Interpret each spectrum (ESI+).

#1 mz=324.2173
- +++, 30-100%: 197.1327 [C15H17+]
- ++, 10-30%: 213.1276 [C15H17O+], 229.1591 [C16H21O+ loss of C2H9NO3], 289.1799 [C18H25O3+ loss of H2O + NH3], 211.1484 [C16H19+], 195.1171 [C15H15+], 239.1433 [C17H19O+ loss of CH11NO3], 115.0755 [C6H11O2+], 169.1014 [C13H13+], 215.1434 [C15H19O+], 257.1539 [C17H21O2+ loss of CH9NO2]
- +, 0-10%: 221.1329 [C17H17+], 187.1483 [C14H19+], 131.0857 [C10H11+]
Ion formula C18H30NO4+; adduct and structure open. tR 539 s.

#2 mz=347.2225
- +++, 30-100%: 145.1013, 157.1016 [C12H13+], 109.1013 [C8H13+], 135.0806 [C9H11O+], 159.1171 [C12H15+], 169.1015 [C13H13+], 347.2227 [precursor], 183.1172 [C14H15+], 107.0857 [C8H11+], 171.1170 [C13H15+], 95.0857 [C7H11+], 81.0701 [C6H9+], 105.0701 [C8H9+], 119.0857 [C9H11+]
Ion C21H31O4+, likely [M+H]+ of C21H30O4; structure open. tR 523 s.
Possible structures for C21H30O4 [M+H]+ (probability): C=C1C(=O)C23CCC1CC2C12CCCC(C)(COC1OC)C2CC3O (0.08); C=C1CC23CCC(C(=C)C)C(C)(CCC(=O)OC)C2CC1C(O)C3=O (0.03); not listed (0.89)

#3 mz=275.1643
- +++, 30-100%: 159.1171 [C12H15+], 275.1643 [precursor], 257.1538 [C17H21O2+ loss of H2O], 215.1434 [C15H19O+ loss of C2H4O2], 187.1484 [C14H19+ loss of C3H4O3], 107.0857 [C8H11+], 197.1327 [C15H17+ loss of C2H6O3], 157.1015 [C12H13+], 119.0857 [C9H11+], 211.1485 [C16H19+ loss of CH2O2 + H2O], 145.1014
- ++, 10-30%: 149.0963 [C10H13O+], 133.1013 [C10H13+], 229.1590 [C16H21O+ loss of CH2O2]
Ion formula C17H23O3+; adduct and structure open. tR 504 s.

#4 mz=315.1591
- +++, 30-100%: 133.0650 [C9H9O+], 315.1596 [precursor]
- ++, 10-30%: 217.0863 [C13H13O3+ loss of C6H10O], 182.0940 [C10H14O3+•], 105.0700 [C8H9+], 189.0912 [C12H13O2+], 125.0598 [C7H9O2+], 161.0600 [C10H9O2+]
- +, 0-10%: 199.0756 [C13H11O2+], 297.1846, 157.0652 [C11H9O+], 171.0806 [C12H11O+], 145.0650 [C10H9O+], 147.0806 [C10H11O+]
Ion C19H23O4+, likely [M+H]+ of C19H22O4; structure open. tR 535 s.

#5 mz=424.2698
- +++, 30-100%: 297.1848 [C20H25O2+], 251.1796
- ++, 10-30%: 121.1013 [C9H13+], 241.1226, 279.1743 [C20H23O+], 81.0701 [C6H9+], 269.1900, 159.1170 [C12H15+], 177.0912 [C11H13O2+], 131.0857 [C10H11+], 195.1170 [C15H15+], 91.0543 [C7H7+], 229.1227 [C15H17O2+], 315.1957 [C20H27O3+]
Ion C23H38NO6+, likely [M+NH4]+ of C23H34O6; structure open. tR 553 s.

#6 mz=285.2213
- +++, 30-100%: 157.1015 [C12H13+], 145.1014, 81.0702 [C6H9+], 105.0701 [C8H9+], 95.0857 [C7H11+], 159.1171 [C12H15+], 107.0857 [C8H11+], 171.1171 [C13H15+], 133.1013 [C10H13+], 119.0857 [C9H11+], 147.1170 [C11H15+], 267.2109 [C20H27+ loss of H2O], 197.1328 [C15H17+ loss of C5H12O], 143.0858 [C11H11+]
Ion formula C20H29O+; adduct and structure open. tR 502 s.

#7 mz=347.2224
- +++, 30-100%: 347.2221 [precursor], 109.1013 [C8H13+], 329.2115 [C21H29O3+ loss of H2O], 95.0857 [C7H11+], 145.1013, 107.0858 [C8H11+], 119.0857 [C9H11+], 209.1331, 157.1015 [C12H13+], 143.0858 [C11H11+], 81.0702 [C6H9+], 297.1850 [C20H25O2+ loss of CH6O2], 131.0857 [C10H11+], 133.1013 [C10H13+]
Ion formula C21H31O4+; adduct and structure open. tR 549 s.

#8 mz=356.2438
- +++, 30-100%: 289.1797 [C18H25O3+ loss of CH9NO2], 229.1590 [C16H21O+], 261.1849 [C17H25O2+ loss of C2H9NO3], 211.1485 [C16H19+]
- ++, 10-30%: 257.1542 [C17H21O2+ loss of C2H13NO3], 159.1172 [C12H15+], 275.1643 [C17H23O3+ loss of C2H11NO2], 187.1485 [C14H19+], 307.1902 [C18H27O4+ loss of CH7NO], 81.0702 [C6H9+], 133.1014 [C10H13+], 109.1013 [C8H13+], 107.0856 [C8H11+], 95.0858 [C7H11+]
Ion C19H34NO5+, likely [M+NH4]+ of C19H30O5; structure open. tR 539 s.

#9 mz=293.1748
- +++, 30-100%: 293.1744 [precursor], 159.1171 [C12H15+], 275.1644 [C17H23O3+ loss of H2O], 107.0856 [C8H11+], 133.1013 [C10H13+], 215.1434 [C15H19O+ loss of C2H6O3], 157.1014 [C12H13+], 197.1326 [C15H17+ loss of C2H8O4], 125.0599 [C7H9O2+], 233.1538 [C15H21O2+ loss of C2H4O2], 187.1483 [C14H19+], 145.1013, 119.0856 [C9H11+], 257.1538 [C17H21O2+ loss of 2 H2O]
Ion formula C17H25O4+; adduct and structure open. tR 506 s.

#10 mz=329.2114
- +++, 30-100%: 329.2116 [precursor], 271.1693 [C18H23O2+ loss of C3H6O], 173.0964 [C12H13O+], 143.0858 [C11H11+], 311.2007 [C21H27O2+ loss of H2O], 107.0857 [C8H11+], 109.1013 [C8H13+], 195.1171 [C15H15+], 145.1013, 269.2266, 169.1012 [C13H13+], 157.1014 [C12H13+], 213.1636 [C16H21+], 211.1485 [C16H19+]
Ion formula C21H29O3+; adduct and structure open. Co-elutes with scan 7, which gives this ion as a fragment: possibly formed in the source. tR 552 s.

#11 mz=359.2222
- +++, 30-100%: 359.2205 [precursor], 109.1014 [C8H13+], 197.1329 [C15H17+], 281.1902 [C20H25O+ loss of C2H6O3], 157.1015 [C12H13+]
- ++, 10-30%: 143.0859 [C11H11+], 145.1014, 131.0857 [C10H11+], 169.1015 [C13H13+], 81.0702 [C6H9+], 183.1172 [C14H15+], 171.1171 [C13H15+], 119.0857 [C9H11+], 155.0858 [C12H11+]
Ion formula C22H31O4+; adduct and structure open. tR 504 s.

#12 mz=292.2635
- +++, 30-100%: 247.2059 [C17H27O+ loss of C2H7N], 292.2646 [precursor], 163.1120 [C11H15O+]
- +, 0-10%: 149.0964 [C10H13O+], 191.1432 [C13H19O+], 135.0806 [C9H11O+], 95.0856 [C7H11+], 177.1278 [C12H17O+], 109.1014 [C8H13+], 81.0701 [C6H9+]
Ion formula C19H34NO+; adduct and structure open. Likely class: Benzene and substituted derivatives. tR 553 s.

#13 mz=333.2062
- +++, 30-100%: 333.2053 [precursor], 145.1014, 157.1015 [C12H13+], 105.0701 [C8H9+], 107.0857 [C8H11+], 119.0857 [C9H11+], 255.1384 [C17H19O2+ loss of C3H10O2], 131.0857 [C10H11+], 95.0857 [C7H11+], 133.1014 [C10H13+], 81.0702 [C6H9+], 143.0858 [C11H11+], 171.1171 [C13H15+], 169.1012 [C13H13+]
Ion C20H29O4+, likely [M+H]+ of C20H28O4; structure open. tR 529 s.

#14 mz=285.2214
- +++, 30-100%: 267.2110 [C20H27+ loss of H2O], 211.1485 [C16H19+ loss of C4H10O], 145.1014, 81.0701 [C6H9+]
- ++, 10-30%: 159.1170 [C12H15+], 197.1328 [C15H17+ loss of C5H12O], 109.1013 [C8H13+], 157.1013 [C12H13+], 183.1171 [C14H15+], 95.0856 [C7H11+], 107.0857 [C8H11+], 119.0857 [C9H11+], 105.0700 [C8H9+], 147.1170 [C11H15+]
Ion formula C20H29O+; adduct and structure open. tR 551 s.

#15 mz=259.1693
- +++, 30-100%: 145.1014, 259.1696 [precursor], 199.1484 [C15H19+ loss of C2H4O2], 159.1171 [C12H15+], 157.1015 [C12H13+]
- ++, 10-30%: 241.1590 [C17H21O+ loss of H2O], 171.1172 [C13H15+ loss of C4H8O2], 143.0858 [C11H11+], 131.0857 [C10H11+], 223.1486 [C17H19+ loss of 2 H2O], 105.0701 [C8H9+], 213.1641 [C16H21+ loss of CH2O2], 119.0857 [C9H11+], 81.0702 [C6H9+]
Ion formula C17H23O2+; adduct and structure open. tR 509 s.

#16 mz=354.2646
- +++, 30-100%: 319.2271 [C20H31O3+ loss of H2O + NH3]
- ++, 10-30%: 301.2158 [C20H29O2+ loss of 2 H2O + NH3], 187.1484 [C14H19+], 127.1119 [C8H15O+]
- +, 0-10%: 145.1014, 161.0964 [C11H13O+], 283.2051, 245.1540, 133.1014 [C10H13+], 215.1437, 109.1014 [C8H13+], 119.0857 [C9H11+], 107.0856 [C8H11+], 197.1328
Ion C20H36NO4+, likely [M+NH4]+ of C20H32O4; structure open. tR 508 s.

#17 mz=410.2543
- +++, 30-100%: 315.1953 [C20H27O3+ loss of C2H9NO3], 297.1851 [C20H25O2+], 109.1014 [C8H13+], 255.1747, 185.1328 [C14H17+], 157.1016 [C12H13+], 159.1171 [C12H15+], 187.1121 [C13H15O+], 171.1171 [C13H15+], 271.1691, 269.1905 [C19H25O+], 209.1331 [C16H17+], 119.0858 [C9H11+], 133.1014 [C10H13+]
Ion C22H36NO6+, likely [M+NH4]+ of C22H32O6; structure open. tR 535 s.

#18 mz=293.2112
- +++, 30-100%: 293.2101 [precursor]
- ++, 10-30%: 275.2010 [C18H27O2+ loss of H2O], 159.1171 [C12H15+], 95.0856 [C7H11+], 219.1383 [C14H19O2+ loss of C4H10O], 81.0701 [C6H9+], 275.1648, 119.0857 [C9H11+], 145.1015, 107.0857 [C8H11+], 147.1171 [C11H15+], 233.1168, 105.0701 [C8H9+], 121.1013 [C9H13+]
Ion formula C18H29O3+; adduct and structure open. tR 518 s.

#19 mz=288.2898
- +++, 30-100%: 288.2913 [precursor]
- ++, 10-30%: 106.0865, 88.0759
- +, 0-10%: 239.1647, 85.1014 [C6H13+], 270.2304, 119.0858, 109.1015 [C8H13+], 95.0858 [C7H11+], 270.2785, 81.0702 [C6H9+], 102.0916, 105.0699, 107.0855 [C8H11+]
Ion formula C17H38NO2+; adduct and structure open. tR 534 s.

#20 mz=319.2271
- +++, 30-100%: 319.2272 [precursor], 145.1014, 301.2162 [C20H29O2+ loss of H2O], 119.0857 [C9H11+], 133.1013 [C10H13+], 161.0963 [C11H13O+], 107.0857 [C8H11+], 187.1484 [C14H19+], 105.0700 [C8H9+], 157.1014 [C12H13+], 159.1171 [C12H15+], 93.0700 [C7H9+], 109.1013 [C8H13+], 81.0701 [C6H9+]
Ion formula C20H31O3+; adduct and structure open. May be an in-source fragment of scan 16. tR 507 s.

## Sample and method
Source given for the study: environmental samples
Mass spectrometer: Q Exactive
Sample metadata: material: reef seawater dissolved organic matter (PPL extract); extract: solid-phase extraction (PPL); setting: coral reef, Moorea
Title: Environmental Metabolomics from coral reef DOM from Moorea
